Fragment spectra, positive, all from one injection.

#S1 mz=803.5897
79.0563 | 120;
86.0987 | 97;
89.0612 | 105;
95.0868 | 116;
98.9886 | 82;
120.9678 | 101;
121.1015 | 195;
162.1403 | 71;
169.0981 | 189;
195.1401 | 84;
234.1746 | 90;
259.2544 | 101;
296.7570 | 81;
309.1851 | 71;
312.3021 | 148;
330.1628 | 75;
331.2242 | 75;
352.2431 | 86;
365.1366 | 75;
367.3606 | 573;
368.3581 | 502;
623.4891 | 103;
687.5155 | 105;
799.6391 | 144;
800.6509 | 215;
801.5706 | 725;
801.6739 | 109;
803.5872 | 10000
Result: Unassigned. Retention time: 7.4 min.

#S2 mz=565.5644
107.0795 | 390;
119.0867 | 612;
123.1145 | 533;
133.0788 | 263;
133.0970 | 310;
145.0990 | 302;
153.0815 | 342;
156.0836 | 326;
177.1149 | 263;
281.2940 | 2913 C18H37N2+;
282.2786 | 8940 C18H36NO+;
283.2789 | 1846;
284.2916 | 318;
298.2835 | 278;
298.8750 | 334;
299.3044 | 2283 C18H39N2O+;
300.3112 | 724;
309.3277 | 2124 C20H41N2+;
310.3087 | 10000 C20H40NO+;
311.3125 | 2371;
312.3178 | 430;
327.3367 | 4224 C20H43N2O+;
328.3337 | 310;
331.2367 | 278;
562.4818 | 263;
563.3817 | 692;
563.4315 | 271;
565.5682 | 4910 C36H73N2O2+ precursor
Result: Likely formula C36H72N2O2 ([M+H]+, ion C36H73N2O2+). Retention time: 7.8 min.
Structure candidates for C36H72N2O2 [M+H]+, most likely first: N-[2-(hexadecanoylamino)ethyl]octadecanamide, CCCCCCCCCCCCCCCCCC(=O)NCCNC(=O)CCCCCCCCCCCCCCC 0.50; something else 0.50

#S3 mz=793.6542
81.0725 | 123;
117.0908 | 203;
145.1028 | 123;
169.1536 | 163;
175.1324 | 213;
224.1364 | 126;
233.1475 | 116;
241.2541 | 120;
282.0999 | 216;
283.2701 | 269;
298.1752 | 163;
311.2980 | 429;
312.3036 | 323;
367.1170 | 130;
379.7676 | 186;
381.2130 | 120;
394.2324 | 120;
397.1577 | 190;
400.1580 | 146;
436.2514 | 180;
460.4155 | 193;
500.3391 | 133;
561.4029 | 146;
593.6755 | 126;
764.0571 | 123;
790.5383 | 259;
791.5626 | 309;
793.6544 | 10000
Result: Unknown. Retention time: 7.7 min.

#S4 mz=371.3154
83.0484 | 629;
101.0595 | 2712 C5H9O2+;
102.9265 | 101;
111.0437 | 2798 C6H7O2+;
113.1320 | 268;
118.0530 | 216;
129.0545 | 10000 C6H9O3+;
130.0591 | 504;
147.0653 | 6089 C6H11O4+;
148.0647 | 197;
185.0934 | 120;
191.1811 | 115;
203.1257 | 115;
241.1829 | 255;
355.0722 | 137;
369.3177 | 118
Result: Formula C22H42O4, ion [M+H]+. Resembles Di(2-ethylhexyl) adipate (CCCCC(CC)COC(=O)CCCCC(=O)OCC(CC)CCCC) but not peak for peak; possibly an isomer. (Lipids and lipid-like molecules > Fatty Acyls). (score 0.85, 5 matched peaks). Retention time: 7.2 min.

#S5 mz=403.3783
85.1007 | 2712 C6H13+;
89.0606 | 10000;
90.0646 | 3411;
95.0858 | 1912 C7H11+;
97.1012 | 1033 C7H13+;
98.9850 | 1654;
99.1175 | 956 C7H15+;
100.1234 | 878;
107.0678 | 853;
108.0686 | 723;
117.0706 | 930;
133.0881 | 1628;
141.1689 | 1085;
151.0967 | 4807 C6H15O4+;
153.1624 | 698;
163.0684 | 905;
229.0940 | 930;
253.1936 | 646;
261.0712 | 594;
283.2631 | 698;
305.8114 | 439;
344.2397 | 878;
345.3161 | 930;
401.2896 | 1240;
401.3718 | 594
Result: Likely formula C24H50O4 ([M+H]+, ion C24H51O4+). Likely class: Organooxygen compounds. Retention time: 7.3 min.
Structure candidates for C24H50O4 [M+H]+, most likely first: 2-[2-(2-octadecoxyethoxy)ethoxy]ethanol, CCCCCCCCCCCCCCCCCCOCCOCCOCCO 0.38; something else 0.62

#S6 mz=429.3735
81.0696 | 251;
85.0993 | 291;
97.1015 | 262;
109.1028 | 222;
149.0983 | 840;
163.1125 | 1368 C11H15O+;
165.0911 | 7568 C10H13O2+;
166.0951 | 461;
173.1311 | 215;
175.1107 | 408 C12H15O+;
177.0895 | 590;
177.1268 | 320 C12H17O+;
189.1269 | 285;
191.1062 | 1170 C12H15O2+;
203.1047 | 452;
204.1140 | 217;
205.1217 | 825 C13H17O2+;
206.1238 | 270;
219.1381 | 781 C14H19O2+;
233.1529 | 349 C15H21O2+ loss of C14H28;
247.1714 | 283;
275.2037 | 339;
303.2329 | 376 C20H31O2+ loss of C9H18;
317.2499 | 228;
373.3094 | 285;
401.3435 | 228;
411.3560 | 278;
429.3729 | 10000 C29H49O2+ precursor
Result: Ion formula C29H49O2+; adduct and structure open. Likely class: Prenol lipids. Retention time: 8.2 min.
Structure candidates, most likely first: Cc1c(C)c2c(c(C)c1O)C=CC(C)(CCCC(C)CCCC(C)CCCC(C)C)O2 as [M+H]+ 0.12; Tocopherylquinone, CC1=C(C)C(=O)C(CCC(C)(O)CCCC(C)CCCC(C)CCCC(C)C)=C(C)C1=O as [M+H-H2O]+ 0.09; Cc1c(C)c2c(c(C)c1O)CCC(C)(CCCC(C)CCCC(C)CCCC(C)(C)O)O2 as [M+H-H2O]+ 0.04; 13-hydroxy-alpha-tocopherol, Cc1c(C)c2c(c(C)c1O)CCC(C)(CCCC(C)CCCC(C)CCCC(C)CO)O2 as [M+H-H2O]+ 0.03; something else 0.72

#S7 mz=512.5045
81.0713 | 486;
83.0853 | 205;
85.1016 | 860 C6H13+;
95.0845 | 579;
97.0996 | 439;
98.9861 | 211;
109.1030 | 462;
110.0620 | 240;
123.1147 | 211;
151.1118 | 369;
152.1520 | 222;
176.9635 | 1188;
240.2647 | 421;
242.2503 | 1954;
252.2674 | 1661 C17H34N+;
263.2349 | 211;
270.2796 | 4331 C17H36NO+;
288.2876 | 2136;
289.2952 | 257;
393.3400 | 240;
397.2348 | 269;
458.2493 | 228;
476.4795 | 1176;
494.4926 | 10000 C32H64NO2+ loss of H2O;
495.2727 | 222;
495.5006 | 2281;
496.4944 | 263;
512.5047 | 2664 C32H66NO3+ precursor
Result: Likely formula C32H65NO3 ([M+H]+, ion C32H66NO3+). Likely class: Sphingolipids. Retention time: 8.3 min.

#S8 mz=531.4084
77.0062 | 421 C2H5OS+;
83.0857 | 610 C6H11+;
85.1012 | 1361 C6H13+;
97.1008 | 1161 C7H13+;
99.1164 | 1230 C7H15+;
105.0006 | 10000 C3H5O2S+;
106.0020 | 450;
106.9971 | 489;
107.0148 | 279;
111.1170 | 1095 C8H15+;
113.1318 | 625 C8H17+;
123.0113 | 1915 C3H7O3S+;
125.1333 | 308 C9H17+;
127.1492 | 312;
169.1957 | 883 C12H25+;
185.1907 | 229 C12H25O+;
189.0936 | 344;
241.2166 | 437 C15H29O2+;
256.2603 | 206;
273.1903 | 1154;
291.1990 | 1035 C15H31O3S+;
345.2103 | 4272 C18H33O4S+ loss of C12H26O;
346.2130 | 562;
363.2237 | 410;
367.3613 | 200;
510.4916 | 360;
511.4882 | 167;
531.4078 | 2124 C30H59O5S+ precursor
Result: Level 2: C30H58O5S | [M+H]+ | C(C)CCCCCCCCCCOC(=O)CCSCCC(=O)OCCCCCCC(O)CCCCC The spectrum does not place double bonds or branches. Belongs to Carboxylic acids and derivatives. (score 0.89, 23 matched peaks). Retention time: 8.0 min.

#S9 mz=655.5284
83.0854 | 698 C6H11+;
87.0450 | 306;
95.0842 | 313;
106.0505 | 3264 C3H8NO3+;
135.1170 | 587 C10H15+;
136.1264 | 306;
137.1355 | 461;
145.0619 | 1716;
163.0717 | 356;
233.2258 | 748 C17H29+;
251.2374 | 1925 C17H31O+;
280.2625 | 1274 C18H34NO+;
298.2765 | 522;
308.2591 | 10000 C19H34NO2+;
309.2632 | 1544;
326.2703 | 3289 C19H36NO3+;
327.2737 | 324;
330.2637 | 1407 C18H36NO4+;
331.2785 | 317;
395.2917 | 2893 C22H39N2O4+;
396.2925 | 806;
413.3045 | 3533;
414.3030 | 774;
431.3183 | 860;
550.4894 | 493;
637.5175 | 2703 C37H69N2O6+ loss of H2O;
638.5251 | 698;
655.5277 | 997 C37H71N2O7+ precursor
Result: Likely formula C37H70N2O7 ([M+H]+, ion C37H71N2O7+). Likely class: Carboxylic acids and derivatives. Retention time: 8.0 min.
Structure candidates for C37H70N2O7 [M+H]+, most likely first: CC(C)CCCCCCCCCCCC(=O)OC(CCCCCCCCCCCC(C)C)CC(=O)NCC(=O)NC(CO)C(=O)O 0.45; NAGlySer 15:0/17:0, CCCCCCCCCCCCCCC(=O)OC(CCCCCCCC)CCCCCCCC(=O)NCC(=O)NC(CO)C(=O)O 0.07; something else 0.48

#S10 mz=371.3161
83.0490 | 302;
101.0597 | 2349 C5H9O2+;
111.0441 | 1998 C6H7O2+;
112.0486 | 126;
113.1326 | 372;
129.0544 | 10000 C6H9O3+;
130.0579 | 427;
147.0652 | 5811 C6H11O4+;
148.0693 | 278;
241.1794 | 397 C14H25O3+ (*C(=O)CCCCC(=O)OCC(CC)CCCC);
259.1903 | 201 C14H27O4+ (*OC(=O)CCCCC(=O)OCC(CC)CCCC)
Result: Neutral formula C22H42O4 ([M+H]+); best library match Di(2-ethylhexyl) adipate, SMILES CCCCC(CC)COC(=O)CCCCC(=O)OCC(CC)CCCC. (Lipids and lipid-like molecules / Fatty Acyls). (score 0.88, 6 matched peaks). Retention time: 7.2 min.

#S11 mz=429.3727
85.1014 | 265 C6H13+;
95.0853 | 252;
135.0796 | 379 C9H11O+;
139.0765 | 238;
149.0955 | 519 C10H13O+;
161.0937 | 195;
163.1124 | 1266 C11H15O+;
165.0913 | 6445 C10H13O2+;
166.0946 | 569;
173.0950 | 188;
175.1132 | 510;
177.0897 | 909;
191.1057 | 747 C12H15O2+;
201.1326 | 230;
205.1230 | 639 C13H17O2+;
215.1477 | 193;
219.1396 | 382;
233.1538 | 455 C15H21O2+ loss of C14H28;
247.1682 | 195;
261.1893 | 337;
289.2142 | 377;
303.2364 | 289;
317.2495 | 319;
359.2936 | 197;
373.3040 | 208;
411.3633 | 224;
427.3661 | 237;
429.3716 | 10000
Result: Ion formula C29H49O2+; adduct and structure open. Likely class: Prenol lipids. Retention time: 8.2 min.
Structure candidates for C29H48O2 [M+H]+, most likely first: Cc1c(C)c2c(c(C)c1O)CCC(C)(C=CCC(C)CCCC(C)CCCC(C)C)O2 0.26; something else 0.74

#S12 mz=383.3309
83.0860 | 411 C6H11+;
95.0853 | 609 C7H11+;
97.1005 | 414 C7H13+;
109.1015 | 395;
111.1169 | 355;
121.0645 | 10000 C8H9O+;
122.0687 | 693;
123.1162 | 781 C9H15+;
125.1330 | 259;
133.0633 | 287;
135.0813 | 802 C9H11O+;
135.1174 | 259;
137.1298 | 320;
147.0804 | 1295 C10H11O+;
151.1489 | 308;
161.0940 | 759;
165.1617 | 482;
173.0968 | 364;
175.1136 | 268;
193.1934 | 277;
215.1423 | 299;
217.1591 | 329;
231.1754 | 270;
249.2579 | 378;
261.2564 | 256;
273.2221 | 259;
313.2522 | 303;
383.3315 | 2812 C27H43O+ precursor
Result: Ion formula C27H43O+; adduct and structure open. Retention time: 8.2 min.

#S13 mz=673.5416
83.0849 | 368;
95.0857 | 422 C7H11+;
131.0856 | 445 C10H11+;
145.1017 | 1099 C11H13+;
149.1324 | 686 C11H17+;
199.1477 | 815 C15H19+;
201.1654 | 395;
213.1644 | 354;
215.1801 | 484 C16H23+;
227.1438 | 613 C16H19O+;
245.1534 | 543 C16H21O2+;
254.2026 | 339;
265.2518 | 533 C18H33O+;
283.2639 | 544 C18H35O2+;
309.2588 | 1694 C23H33+;
310.2596 | 409;
321.3178 | 574;
337.2518 | 1658 C24H33O+;
338.2557 | 408;
338.3425 | 5664;
339.3436 | 856;
355.2632 | 10000 C24H35O2+;
356.2669 | 2289;
357.2725 | 339;
373.2753 | 2244 C24H37O3+;
374.2770 | 504;
610.4658 | 464;
637.5146 | 820
Result: Likely formula C42H72O6 ([M+H]+, ion C42H73O6+). Likely class: Steroids and steroid derivatives. Retention time: 7.4 min.

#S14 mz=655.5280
83.0841 | 836;
95.0863 | 650 C7H11+;
97.0963 | 511;
106.0494 | 2927 C3H8NO3+;
111.1198 | 624;
113.0875 | 431;
119.0871 | 431;
123.1172 | 584 C9H15+;
145.0614 | 2734 C5H9N2O3+;
149.1328 | 797 C11H17+;
151.1494 | 684;
163.0732 | 491;
233.2283 | 1665;
251.2404 | 2051;
257.1016 | 537 C12H17O6+;
280.2657 | 1877;
283.2624 | 577 C18H35O2+;
308.2595 | 10000 C19H34NO2+;
309.2634 | 1487;
326.2712 | 2673 C22H34N2+•;
330.2720 | 1267;
395.2941 | 2600;
413.3011 | 2595 C22H41N2O5+;
414.3062 | 571;
431.3139 | 1619 C22H43N2O6+;
473.4378 | 498 C32H57O2+ loss of C5H14N2O5;
637.5207 | 2302;
638.5259 | 537
Result: Likely formula C37H70N2O7 ([M+H]+, ion C37H71N2O7+). Likely class: Carboxylic acids and derivatives. Retention time: 8.0 min.
Structure candidates for C37H70N2O7 [M+H]+, most likely first: CC(C)CCCCCCCCCCCC(=O)OC(CCCCCCCCCCCC(C)C)CC(=O)NCC(=O)NC(CO)C(=O)O 0.45; NAGlySer 15:0/17:0, CCCCCCCCCCCCCCC(=O)OC(CCCCCCCC)CCCCCCCC(=O)NCC(=O)NC(CO)C(=O)O 0.07; something else 0.48

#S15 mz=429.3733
85.1009 | 446 C6H13+;
135.0809 | 665 C9H11O+;
135.1205 | 378;
137.0968 | 1421 C9H13O+;
137.1322 | 563 C10H17+;
149.0966 | 2288 C10H13O+;
159.1167 | 748 C12H15+;
163.0752 | 572 C10H11O2+;
163.1107 | 1976;
164.1164 | 421;
165.0910 | 8555 C10H13O2+;
165.1695 | 530;
166.0622 | 395;
166.0970 | 1060;
173.1336 | 412;
177.0880 | 900;
178.0947 | 522;
179.1085 | 740;
180.1083 | 387;
189.0901 | 959 C12H13O2+;
191.1068 | 1119 C12H15O2+;
205.1222 | 1926 C13H17O2+;
289.2151 | 1102 C19H29O2+ loss of C10H20;
290.2291 | 740;
331.2626 | 404 C22H35O2+ loss of C7H14;
401.3492 | 538;
411.3632 | 395 C29H47O+ loss of H2O;
429.3724 | 10000 C29H49O2+ precursor
Result: Ion formula C29H49O2+; adduct and structure open. Retention time: 8.1 min.

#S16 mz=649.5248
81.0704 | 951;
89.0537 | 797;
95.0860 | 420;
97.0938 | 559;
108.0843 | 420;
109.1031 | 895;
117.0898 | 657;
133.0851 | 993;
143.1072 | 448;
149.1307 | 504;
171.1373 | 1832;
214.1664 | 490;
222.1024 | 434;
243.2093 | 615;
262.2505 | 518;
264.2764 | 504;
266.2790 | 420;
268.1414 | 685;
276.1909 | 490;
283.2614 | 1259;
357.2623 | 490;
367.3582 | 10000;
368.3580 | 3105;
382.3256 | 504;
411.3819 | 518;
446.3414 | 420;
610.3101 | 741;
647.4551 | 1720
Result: Not annotated. Retention time: 7.8 min.

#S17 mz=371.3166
83.0497 | 457;
101.0599 | 2659 C5H9O2+;
111.0440 | 2064 C6H7O2+;
113.1325 | 426;
129.0547 | 10000 C6H9O3+;
130.0586 | 396;
147.0655 | 6255 C6H11O4+;
148.0687 | 324;
241.1798 | 327 C14H25O3+ (*C(=O)CCCCC(=O)OCC(CC)CCCC);
259.1890 | 180 C14H27O4+ (*OC(=O)CCCCC(=O)OCC(CC)CCCC)
Result: C22H42O4, seen as [M+H]+. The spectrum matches Di(2-ethylhexyl) adipate, CCCCC(CC)COC(=O)CCCCC(=O)OCC(CC)CCCC (MSI level 2). (Fatty Acyls). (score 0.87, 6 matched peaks). Retention time: 7.2 min.

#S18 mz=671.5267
109.1020 | 1133 C8H13+;
145.1029 | 1409;
147.1216 | 1409;
151.1505 | 562;
157.0988 | 635;
201.1631 | 902 C15H21+;
215.1813 | 1096;
225.1649 | 635 C17H21+;
239.1811 | 589;
245.1526 | 773 C16H21O2+;
279.2298 | 562;
281.2431 | 562;
284.2647 | 552;
297.2415 | 1077 C18H33O3+;
299.2570 | 4778 C18H35O3+;
300.2628 | 562;
309.2586 | 1492 C23H33+;
310.2572 | 690;
311.3019 | 552;
319.2458 | 672;
337.2491 | 1307;
338.2510 | 1179;
355.2653 | 10000 C24H35O2+;
356.2672 | 2256;
357.2754 | 773;
373.2733 | 3508 C24H37O3+;
374.2803 | 1031 C24H38O3+•;
668.4806 | 1243
Result: Likely formula C42H70O6 ([M+H]+, ion C42H71O6+). Likely class: Steroids and steroid derivatives. Retention time: 7.5 min.

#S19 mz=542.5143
81.0697 | 292;
82.0721 | 116;
83.0848 | 172;
95.0869 | 450;
96.0876 | 123;
97.1007 | 250;
109.0990 | 121;
142.0259 | 602;
219.2106 | 132;
226.2521 | 178;
240.2693 | 679 C16H34N+;
241.2767 | 141;
252.2688 | 2346 C17H34N+;
253.2693 | 132;
254.2458 | 179;
266.2453 | 120;
270.2799 | 2803 C17H36NO+;
271.2799 | 610;
272.2592 | 895 C16H34NO2+;
273.2581 | 311;
288.2884 | 114;
476.4815 | 148;
506.4929 | 929 C33H64NO2+ loss of 2 H2O;
507.4983 | 366;
524.5031 | 10000 C33H66NO3+ loss of H2O;
525.5088 | 3025;
526.5092 | 556;
542.5128 | 2281 C33H68NO4+ precursor
Result: Likely formula C33H67NO4 ([M+H]+, ion C33H68NO4+). Likely class: Sphingolipids. Retention time: 8.3 min.

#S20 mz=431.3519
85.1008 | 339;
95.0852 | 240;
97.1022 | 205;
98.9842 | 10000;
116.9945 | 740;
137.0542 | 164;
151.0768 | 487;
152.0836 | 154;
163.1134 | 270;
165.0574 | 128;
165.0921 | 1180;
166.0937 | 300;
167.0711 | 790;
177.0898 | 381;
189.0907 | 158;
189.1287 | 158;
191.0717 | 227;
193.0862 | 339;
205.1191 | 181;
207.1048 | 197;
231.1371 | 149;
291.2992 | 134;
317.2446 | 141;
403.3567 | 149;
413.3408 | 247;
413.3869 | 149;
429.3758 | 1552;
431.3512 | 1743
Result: No annotation. Retention time: 8.3 min.

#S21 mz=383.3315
81.0706 | 424 C6H9+;
83.0854 | 619 C6H11+;
87.0443 | 210;
95.0855 | 848 C7H11+;
97.1006 | 470 C7H13+;
105.0455 | 312;
109.1020 | 1022 C8H13+;
121.0649 | 10000 C8H9O+;
121.1003 | 383;
122.0687 | 568;
123.1178 | 854 C9H15+;
125.1300 | 307;
135.0796 | 598 C9H11O+;
135.1167 | 291;
145.0623 | 225;
147.0802 | 1539 C10H11O+;
161.0967 | 746 C11H13O+;
177.1662 | 225;
179.1859 | 251;
193.1952 | 353;
243.1770 | 409;
255.1722 | 373;
257.1946 | 261;
271.1989 | 296;
276.2792 | 220;
381.1971 | 276;
381.3427 | 286;
383.3343 | 1488 C27H43O+ precursor
Result: Ion formula C27H43O+; adduct and structure open. Retention time: 8.2 min.

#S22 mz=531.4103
83.0854 | 328 C6H11+;
85.1012 | 1260 C6H13+;
97.1019 | 1185 C7H13+;
99.1170 | 475 C7H15+;
105.0005 | 10000 C3H5O2S+;
106.0042 | 285;
106.9960 | 378;
111.1186 | 756;
113.1306 | 371;
119.0209 | 282;
123.0119 | 2969 C3H7O3S+;
127.1476 | 342 C9H19+;
159.0113 | 317 C6H7O3S+;
169.1935 | 614;
177.0219 | 724 C6H9O4S+;
238.2535 | 328;
241.2156 | 239 C15H29O2+;
256.2655 | 300;
273.1886 | 2084 C15H29O2S+;
291.1953 | 1088 C18H27O3+;
345.2103 | 3232 C18H33O4S+ loss of C12H26O;
346.2159 | 728;
347.2112 | 250;
363.2182 | 482 C18H35O5S+ loss of C12H24;
510.4902 | 835;
511.4844 | 460;
528.4980 | 564;
531.4106 | 1952 C30H59O5S+ precursor
Result: C30H58O5S, [M+H]+: CCCCCCCCCCCCOC(=O)CCSCCC(=O)OCCCCCCC(O)CCCCC or an isomer (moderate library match). Branching and double-bond position are not determined by this spectrum. Compound class: Carboxylic acids and derivatives. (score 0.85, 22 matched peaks). Retention time: 8.0 min.

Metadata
Source: Homo sapiens
MS platform: maXis
Extract: 90% ethanol-water
Material: feces (swab extract)
Study: AMG Veg 500 09222016
Keywords: fecal, American Gut, plant eaters
Repository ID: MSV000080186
